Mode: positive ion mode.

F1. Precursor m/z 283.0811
69.034 50 C4H5O+
81.034 133 C5H5O+
85.029 51 C4H5O2+
95.050 60
109.029 48 C6H5O2+
121.029 999 C7H5O2+
139.039 76 C7H7O3+
265.071 60 C13H13O6+ (H2O lost)
Best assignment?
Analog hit: Glucopyranose, 1-O-[(2E)-3-(2-hydroxyphenyl)-1-oxo-2-propen-1-yl]- | O=C(C=Cc1ccccc1O)OC1OC(CO)C(O)C(O)C1O | [M+H-H2O]+ | delta -26.0157 | -C2H2. (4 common, 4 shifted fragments) Ion formula C13H15O7+. The link is tentative. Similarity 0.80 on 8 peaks. Energy setting: 27.5.

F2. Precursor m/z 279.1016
165.070 31
169.065 65 C12H9O+
179.086 39
189.070 98 C15H9+ (C3H6O3 lost)
190.078 466 C15H10+•
203.086 53 C16H11+ (C2H4O3 lost)
204.093 31
205.101 644 C16H13+ (C2H2O3 lost)
209.096 46 C15H13O+ (C3H2O2 lost)
215.085 43 C17H11+ (CH2O2 + H2O lost)
218.072 154 C16H10O+•
233.096 999 C17H13O+ (CH2O2 lost)
234.099 35
246.067 57
261.091 788 C18H13O2+ (H2O lost)
262.094 35
279.101 271 C18H15O3+ precursor
What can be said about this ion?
Ion C18H15O3+, likely [M+H]+ of C18H14O3; structure open. (p = 0.99). Energy setting: 27.5.
Possible structures for C18H14O3 [M+H]+ (probability): 13% Dihydrotanshinone i, Cc1cccc2c3c(ccc12)C1=C(C(=O)C3=O)C(C)CO1; 87% not listed

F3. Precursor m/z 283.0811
65.039 33 C5H5+
69.034 56 C4H5O+
81.034 157 C5H5O+
85.029 47 C4H5O2+
95.050 54
100.113 73
109.029 60 C6H5O2+
121.029 999 C7H5O2+
139.039 59 C7H7O3+
199.180 38
265.070 73 C13H13O6+ (H2O lost)
What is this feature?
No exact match. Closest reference: Glucopyranose, 1-O-[(2E)-3-(2-hydroxyphenyl)-1-oxo-2-propen-1-yl]-, O=C(C=Cc1ccccc1O)OC1OC(CO)C(O)C(O)C1O ([M+H-H2O]+ 309.0969), shifted by -26.0157 (-C2H2). 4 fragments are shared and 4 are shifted. That gives C13H15O7+. The formula is firmer than the structure. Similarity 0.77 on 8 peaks. Energy setting: 27.5.

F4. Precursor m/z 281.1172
165.070 83 C13H9+
178.077 67
179.086 95 C14H11+
183.081 73 C13H11O+ (C5H6O2 lost)
191.085 71 C15H11+ (C3H6O3 lost)
192.093 212 C15H12+•
193.101 69 C15H13+ (C3H4O3 lost)
202.077 72
207.117 193 C16H15+ (C2H2O3 lost)
211.075 77 C14H11O2+ (C4H6O lost)
220.088 98
235.112 210 C17H15O+ (CH2O2 lost)
237.091 91 C16H13O2+ (C2H4O lost)
238.098 177 C16H14O2+•
239.107 226 C16H15O2+ (C2H2O lost)
253.122 999 C17H17O2+ (CO lost)
263.106 332 C18H15O2+ (H2O lost)
281.117 422 C18H17O3+ precursor
Annotation?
Composition C18H17O3+; not identified further. (p = 1.00). Energy setting: 27.5.

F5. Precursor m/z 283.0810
69.034 56 C4H5O+
81.034 150 C5H5O+
85.029 54 C4H5O2+
95.050 56
109.029 69 C6H5O2+
121.029 999 C7H5O2+
139.039 75 C7H7O3+
265.070 80
What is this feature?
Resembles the [M+H-H2O]+ spectrum of Glucopyranose, 1-O-[(2E)-3-(2-hydroxyphenyl)-1-oxo-2-propen-1-yl]- (O=C(C=Cc1ccccc1O)OC1OC(CO)C(O)C(O)C1O, m/z 309.0969); the precursor differs by -C2H2. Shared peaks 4, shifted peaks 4. Ion formula C13H15O7+. Treat the relationship as a lead only. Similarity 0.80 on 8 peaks. Energy setting: 27.5.

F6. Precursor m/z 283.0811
69.034 66 C4H5O+
81.034 155 C5H5O+
85.029 43 C4H5O2+
95.050 52
97.029 33
109.029 66 C6H5O2+
111.044 32
121.029 999 C7H5O2+
139.039 69 C7H7O3+
265.071 95 C13H13O6+ (H2O lost)
Best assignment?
Level 3: related to the [M+H-H2O]+ ion of Glucopyranose, 1-O-[(2E)-3-(2-hydroxyphenyl)-1-oxo-2-propen-1-yl]-, O=C(C=Cc1ccccc1O)OC1OC(CO)C(O)C(O)C1O, with -C2H2 (-26.0157 Da). 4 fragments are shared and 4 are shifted. That gives C13H15O7+. The scaffold is a hypothesis. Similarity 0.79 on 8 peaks. Energy setting: 27.5.

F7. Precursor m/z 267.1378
178.078 122 C14H10+•
179.085 707 C14H11+ (C4H8O2 lost)
191.086 76 C15H11+ (C3H8O2 lost)
193.102 41 C15H13+ (C3H6O2 lost)
197.059 87 C13H9O2+ (C5H10 lost)
206.109 131 C16H14+•
207.080 999 C15H11O+ (C3H8O lost)
208.088 141 C15H12O+•
216.093 264 C17H12+•
219.080 67 C16H11O+ (C2H8O lost)
221.096 128 C16H13O+ (C2H6O lost)
221.131 56
224.083 39
225.091 183 C15H13O2+ (C3H6 lost)
231.117 173 C18H15+ (2 H2O lost)
234.104 89
249.127 643 C18H17O+ (H2O lost)
267.138 235 C18H19O2+ precursor
Annotation?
Composition C18H19O2+; not identified further. (p = 1.00). Energy setting: 27.5.

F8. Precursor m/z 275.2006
55.055 155 C4H7+
67.055 179 C5H7+
69.071 89 C5H9+
79.055 194 C6H7+
81.071 179 C6H9+
91.055 405 C7H7+
93.070 168 C7H9+
95.086 125 C7H11+
105.070 605 C8H9+
107.086 167 C8H11+
117.070 110 C9H9+
119.086 284 C9H11+
131.086 145 C10H11+
133.101 349 C10H13+
145.101 153 C11H13+
147.117 236 C11H15+
257.190 97 C18H25O+ (H2O lost)
275.200 999 C18H27O2+ precursor
Annotation?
Composition C18H27O2+; not identified further. (p = 1.00). Energy setting: 27.5.

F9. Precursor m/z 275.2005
55.055 195 C4H7+
67.055 212 C5H7+
69.071 114 C5H9+
79.055 236 C6H7+
81.071 286 C6H9+
91.055 516 C7H7+
93.070 234 C7H9+
95.086 182 C7H11+
105.070 816 C8H9+
107.086 157 C8H11+
117.070 138 C9H9+
119.086 396 C9H11+
131.085 193 C10H11+
133.101 483 C10H13+
145.101 172 C11H13+
147.117 237 C11H15+
257.189 87
275.200 999 C18H27O2+ precursor
Which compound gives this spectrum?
Composition C18H27O2+; not identified further. (p = 1.00). Energy setting: 27.5.

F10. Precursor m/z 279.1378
149.023 94
193.101 73 C15H13+ (C4H6O2 lost)
195.080 37 C14H11O+ (C5H8O lost)
203.085 36 C16H11+ (C3H8O2 lost)
209.096 47 C15H13O+ (C4H6O lost)
221.096 62 C16H13O+ (C3H6O lost)
223.075 37 C15H11O2+ (C4H8 lost)
233.096 37 C17H13O+ (C2H6O lost)
233.132 43 C18H17+ (CH2O2 lost)
235.075 39 C16H11O2+ (C3H8 lost)
236.083 60 C16H12O2+•
236.119 48 C17H16O+•
237.091 68 C16H13O2+ (C3H6 lost)
249.091 93 C17H13O2+ (C2H6 lost)
250.099 73 C17H14O2+•
251.143 77 C18H19O+ (CO lost)
264.114 209 C18H16O2+•
279.138 999 C19H19O2+ precursor
Which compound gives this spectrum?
Composition C19H19O2+; not identified further. (p = 1.00). Energy setting: 27.5.
Possible structures for C19H20O3 [M+H-H2O]+ (probability): 11% Cryptotanshinone, CC1COC2=C1C(=O)C(=O)c1c2ccc2c1CCCC2(C)C; 89% not listed

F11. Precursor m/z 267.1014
165.070 54 C13H9+
178.078 436 C14H10+•
179.085 42 C14H11+ (C3H4O3 lost)
193.101 291 C15H13+ (C2H2O3 lost)
197.096 66 C14H13O+ (C3H2O2 lost)
202.078 108 C16H10+•
203.085 109 C16H11+ (CH2O2 + H2O lost)
206.073 81
221.096 928 C16H13O+ (CH2O2 lost)
222.099 36
231.079 41
234.068 38
239.107 32 C16H15O2+ (CO lost)
249.091 837 C17H13O2+ (H2O lost)
252.078 71
267.101 999 C17H15O3+ precursor
What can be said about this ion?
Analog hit: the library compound | C=C1COc2c1c(O)c(O)c1c2ccc2c(C)cccc21 | [M+H]+ | delta -12.0000 | -C. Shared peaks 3, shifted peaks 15. So [M+H]+ of C17H14O3. The formula is firmer than the structure. Energy setting: 27.5.

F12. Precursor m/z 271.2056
55.055 79 C4H7+
69.071 275 C5H9+
81.071 128 C6H9+
83.086 74 C6H11+
95.086 101 C7H11+
107.086 68 C8H11+
145.065 131 C10H9O+
147.080 239 C10H11O+
149.096 69 C10H13O+
159.081 297 C11H11O+
161.096 104 C11H13O+
173.096 235 C12H13O+ (C7H14 lost)
187.112 137 C13H15O+ (C6H12 lost)
189.127 329 C13H17O+ (C6H10 lost)
201.127 500 C14H17O+ (C5H10 lost)
215.143 201 C15H19O+ (C4H8 lost)
229.159 372 C16H21O+ (C3H6 lost)
271.205 999 C19H27O+ precursor
Annotation?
Composition C19H27O+; not identified further. (p = 1.00). Energy setting: 27.5.
Possible structures for C19H26O [M+H]+ (probability): 7% C=C1CCCC2(C)c3ccc(C(C)C)c(O)c3CCC12; 3% C=C1CCCC2(C)c3cc(O)c(C(C)C)cc3CCC12 (in silico); 90% not listed

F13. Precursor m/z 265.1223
179.085 53 C14H11+ (C4H6O2 lost)
189.070 70 C15H9+ (C3H8O2 lost)
191.085 82 C15H11+ (C3H6O2 lost)
195.080 54 C14H11O+ (C4H6O lost)
202.077 85
203.085 317 C16H11+ (C2H6O2 lost)
204.093 807 C16H12+•
206.072 63
217.101 47 C17H13+ (CH4O2 lost)
219.084 104
219.117 725 C17H15+ (CH2O2 lost)
224.083 136 C15H12O2+•
229.101 118 C18H13+ (2 H2O lost)
231.080 70 C17H11O+ (CH6O lost)
232.088 367 C17H12O+•
237.091 50 C16H13O2+ (C2H4 lost)
247.111 933 C18H15O+ (H2O lost)
265.122 999 C18H17O2+ precursor
What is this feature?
Composition C18H17O2+; not identified further. (p = 1.00). Energy setting: 27.5.

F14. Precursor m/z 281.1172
165.070 86 C13H9+
178.078 63
179.085 95 C14H11+
183.080 65 C13H11O+ (C5H6O2 lost)
191.085 68 C15H11+ (C3H6O3 lost)
192.093 191 C15H12+•
193.101 56 C15H13+ (C3H4O3 lost)
202.078 65
207.117 183 C16H15+ (C2H2O3 lost)
211.075 64 C14H11O2+ (C4H6O lost)
220.088 93
235.112 187 C17H15O+ (CH2O2 lost)
237.091 72 C16H13O2+ (C2H4O lost)
238.099 172 C16H14O2+•
239.106 219 C16H15O2+ (C2H2O lost)
253.122 999 C17H17O2+ (CO lost)
263.107 331 C18H15O2+ (H2O lost)
281.117 416 C18H17O3+ precursor
Identity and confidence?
Composition C18H17O3+; not identified further. (p = 1.00). Energy setting: 27.5.

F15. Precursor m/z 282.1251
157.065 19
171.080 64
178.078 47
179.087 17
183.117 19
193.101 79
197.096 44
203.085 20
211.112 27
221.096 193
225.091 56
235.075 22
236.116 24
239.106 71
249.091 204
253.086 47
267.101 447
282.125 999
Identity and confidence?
No confident match or formula. Energy setting: 27.5.

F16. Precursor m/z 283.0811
65.039 31 C5H5+
69.034 45 C4H5O+
81.034 74 C5H5O+
85.029 52 C4H5O2+
95.050 62
121.029 999 C7H5O2+
139.039 75 C7H7O3+
Annotation?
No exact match. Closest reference: Glucopyranose, 1-O-[(2E)-3-(2-hydroxyphenyl)-1-oxo-2-propen-1-yl]-, O=C(C=Cc1ccccc1O)OC1OC(CO)C(O)C(O)C1O ([M+H-H2O]+ 309.0969), shifted by -26.0157 (-C2H2). (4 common, 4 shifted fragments) Ion formula C13H15O7+. The formula is firmer than the structure. Energy setting: 27.5.

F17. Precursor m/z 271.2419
67.055 117 C5H7+
69.071 114 C5H9+
81.070 307 C6H9+
93.070 148 C7H9+
95.086 351 C7H11+
105.070 214 C8H9+
107.086 211 C8H11+
109.101 241 C8H13+
119.086 203 C9H11+
121.101 170 C9H13+
123.117 115 C9H15+
133.101 117 C10H13+
147.117 214 C11H15+
149.132 128 C11H17+
161.133 241 C12H17+
175.148 175 C13H19+ (C7H12 lost)
201.163 137 C15H21+ (C5H10 lost)
271.242 999 C20H31+ precursor
Identity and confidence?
Composition C20H31+; not identified further. (p = 1.00). Energy setting: 27.5.

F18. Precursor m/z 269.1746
55.055 228 C4H7+
57.034 410 C3H5O+
67.055 843 C5H7+
69.071 336 C5H9+
79.055 492 C6H7+
81.071 999 C6H9+
83.086 186 C6H11+
91.055 232 C7H7+
93.070 734 C7H9+
95.086 249 C7H11+
97.065 161 C6H9O+
107.086 395 C8H11+
121.101 287 C9H13+
131.086 105 C10H11+
149.132 549 C11H17+
159.117 217 C12H15+
195.138 120 C12H19O2+ (C3H6O2 lost)
269.175 410 C15H25O4+ precursor
Identity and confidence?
Composition C15H25O4+; not identified further. (p = 1.00). Energy setting: 27.5.

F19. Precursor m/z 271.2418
69.071 137 C5H9+
81.071 272 C6H9+
95.086 331 C7H11+
105.070 119 C8H9+
107.086 171 C8H11+
109.101 243 C8H13+
119.086 189 C9H11+
121.101 128 C9H13+
133.101 130 C10H13+
145.101 155 C11H13+
147.116 117 C11H15+
159.117 168 C12H15+
163.148 185 C12H19+
173.132 127 C13H17+ (C7H14 lost)
187.148 118 C14H19+ (C6H12 lost)
201.164 235 C15H21+ (C5H10 lost)
215.179 180 C16H23+ (C4H8 lost)
271.242 999 C20H31+ precursor
Best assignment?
Composition C20H31+; not identified further. (p = 1.00). Energy setting: 27.5.

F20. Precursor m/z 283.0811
65.039 32 C5H5+
69.034 39 C4H5O+
81.034 65 C5H5O+
85.029 46 C4H5O2+
95.050 61
109.029 31 C6H5O2+
121.029 999 C7H5O2+
139.039 82 C7H7O3+
265.070 37 C13H13O6+ (H2O lost)
Which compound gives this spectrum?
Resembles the [M+H-H2O]+ spectrum of Glucopyranose, 1-O-[(2E)-3-(2-hydroxyphenyl)-1-oxo-2-propen-1-yl]- (O=C(C=Cc1ccccc1O)OC1OC(CO)C(O)C(O)C1O, m/z 309.0969); the precursor differs by -C2H2. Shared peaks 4, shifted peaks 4. That gives C13H15O7+. The link is tentative. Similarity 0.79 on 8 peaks. Energy setting: 27.5.

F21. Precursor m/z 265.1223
179.085 45 C14H11+ (C4H6O2 lost)
189.070 63 C15H9+ (C3H8O2 lost)
190.078 45
191.085 81 C15H11+ (C3H6O2 lost)
202.077 54
203.085 238 C16H11+ (C2H6O2 lost)
204.093 599 C16H12+•
206.072 54
219.084 71
219.117 544 C17H15+ (CH2O2 lost)
224.083 115 C15H12O2+•
229.101 91 C18H13+ (2 H2O lost)
231.080 54 C17H11O+ (CH6O lost)
232.088 257 C17H12O+•
237.091 58 C16H13O2+ (C2H4 lost)
247.112 716 C18H15O+ (H2O lost)
250.099 143 C17H14O2+•
265.122 999 C18H17O2+ precursor
Annotation?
Ion C18H17O2+, likely [M+H]+ of C18H16O2; structure open. (p = 0.94). Energy setting: 27.5.

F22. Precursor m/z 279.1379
149.023 86
181.101 41 C14H13+ (C5H6O2 lost)
193.101 87 C15H13+ (C4H6O2 lost)
203.086 41 C16H11+ (C3H8O2 lost)
209.096 55 C15H13O+ (C4H6O lost)
218.109 41 C17H14+•
221.096 72 C16H13O+ (C3H6O lost)
233.132 45 C18H17+ (CH2O2 lost)
235.075 43 C16H11O2+ (C3H8 lost)
236.083 63 C16H12O2+•
236.119 57 C17H16O+•
237.091 62 C16H13O2+ (C3H6 lost)
246.103 39 C18H14O+•
249.091 113 C17H13O2+ (C2H6 lost)
250.098 65 C17H14O2+•
251.143 76 C18H19O+ (CO lost)
264.114 241 C18H16O2+•
279.138 999 C19H19O2+ precursor
What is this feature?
Composition C19H19O2+; not identified further. (p = 1.00). Energy setting: 27.5.

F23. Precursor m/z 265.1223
167.085 105 C13H11+ (C5H6O2 lost)
179.085 143 C14H11+ (C4H6O2 lost)
189.070 34 C15H9+ (C3H8O2 lost)
194.109 77 C15H14+•
195.080 170 C14H11O+ (C4H6O lost)
202.078 32
203.085 113 C16H11+ (C2H6O2 lost)
204.093 250 C16H12+•
209.132 83 C16H17+ (C2O2 lost)
219.117 202 C17H15+ (CH2O2 lost)
222.067 39 C15H10O2+•
223.075 349 C15H11O2+ (C3H6 lost)
224.083 37 C15H12O2+•
232.088 116 C17H12O+•
237.127 32 C17H17O+ (CO lost)
247.111 218 C18H15O+ (H2O lost)
250.099 38 C17H14O2+•
265.122 999 C18H17O2+ precursor
Identity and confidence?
Composition C18H17O2+; not identified further. (p = 1.00). Energy setting: 27.5.

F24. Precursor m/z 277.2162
55.055 196 C4H7+
67.055 499 C5H7+
69.071 256 C5H9+
79.055 487 C6H7+
81.071 579 C6H9+
91.055 252 C7H7+
93.070 623 C7H9+
95.086 356 C7H11+
105.070 180 C8H9+
107.086 458 C8H11+
109.101 144 C8H13+
119.086 142 C9H11+
121.101 443 C9H13+
135.117 498 C10H15+
137.060 223 C8H9O2+
147.117 139 C11H15+
259.206 151 C18H27O+ (H2O lost)
277.216 999 C18H29O2+ precursor
Annotation?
Composition C18H29O2+; not identified further. (p = 1.00). Energy setting: 27.5.

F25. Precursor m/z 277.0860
169.065 39 C12H9O+
178.078 435 C14H10+•
179.084 21
192.094 20
193.101 247 C15H13+ (C3O3 lost)
202.078 44
203.085 74 C16H11+ (C2H2O3 lost)
206.073 51
221.096 94 C16H13O+ (C2O2 lost)
231.080 68 C17H11O+ (CH2O2 lost)
234.067 105 C16H10O2+•
249.091 642 C17H13O2+ (CO lost)
250.095 27
262.062 27
277.086 999 C18H13O3+ precursor
What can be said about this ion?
Ion C18H13O3+, likely [M+H]+ of C18H12O3; structure open. Likely class: Prenol lipids. (p = 1.00). Energy setting: 27.5.
Possible structures for C18H12O3 [M+H]+ (probability): 13% Tanshinone I, Cc1coc2c1C(=O)C(=O)c1c-2ccc2c(C)cccc12; 87% not listed

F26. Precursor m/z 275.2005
67.055 203 C5H7+
79.055 354 C6H7+
81.071 191 C6H9+
85.065 368 C5H9O+
93.070 222 C7H9+
95.086 198 C7H11+
105.070 243 C8H9+
107.086 222 C8H11+
109.102 206 C8H13+
119.086 302 C9H11+
121.101 409 C9H13+
133.101 242 C10H13+
137.096 795 C9H13O+
145.101 252 C11H13+
159.117 174 C12H15+
173.133 278 C13H17+
191.143 200 C13H19O+ (C5H8O lost)
275.201 999 C18H27O2+ precursor
Identity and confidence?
Composition C18H27O2+; not identified further. (p = 1.00). Energy setting: 27.5.

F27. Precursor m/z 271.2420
81.071 197 C6H9+
93.070 148 C7H9+
95.086 300 C7H11+
105.070 138 C8H9+
107.086 224 C8H11+
109.101 245 C8H13+
119.086 223 C9H11+
121.101 199 C9H13+
123.117 116 C9H15+
133.101 150 C10H13+
145.101 153 C11H13+
147.117 136 C11H15+
159.117 162 C12H15+
161.132 122 C12H17+
175.148 111 C13H19+ (C7H12 lost)
201.164 165 C15H21+ (C5H10 lost)
215.179 217 C16H23+ (C4H8 lost)
271.242 999 C20H31+ precursor
What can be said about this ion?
Composition C20H31+; not identified further. (p = 1.00). Energy setting: 27.5.

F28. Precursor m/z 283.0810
69.034 54 C4H5O+
81.034 140 C5H5O+
85.029 51 C4H5O2+
95.050 55
109.029 55 C6H5O2+
121.029 999 C7H5O2+
139.039 72 C7H7O3+
265.071 63 C13H13O6+ (H2O lost)
Identity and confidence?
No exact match. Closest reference: Glucopyranose, 1-O-[(2E)-3-(2-hydroxyphenyl)-1-oxo-2-propen-1-yl]-, O=C(C=Cc1ccccc1O)OC1OC(CO)C(O)C(O)C1O ([M+H-H2O]+ 309.0969), shifted by -26.0157 (-C2H2). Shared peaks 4, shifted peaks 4. That gives C13H15O7+. The scaffold is a hypothesis. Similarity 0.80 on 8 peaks. Energy setting: 27.5.

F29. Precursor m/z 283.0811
69.034 43 C4H5O+
81.034 107 C5H5O+
85.029 52 C4H5O2+
95.050 51
109.029 48 C6H5O2+
121.029 999 C7H5O2+
139.039 78 C7H7O3+
265.070 60 C13H13O6+ (H2O lost)
Identity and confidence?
Level 3: related to the [M+H-H2O]+ ion of Glucopyranose, 1-O-[(2E)-3-(2-hydroxyphenyl)-1-oxo-2-propen-1-yl]-, O=C(C=Cc1ccccc1O)OC1OC(CO)C(O)C(O)C1O, with -C2H2 (-26.0157 Da). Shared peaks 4, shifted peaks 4. Ion formula C13H15O7+. The link is tentative. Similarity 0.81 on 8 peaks. Energy setting: 27.5.
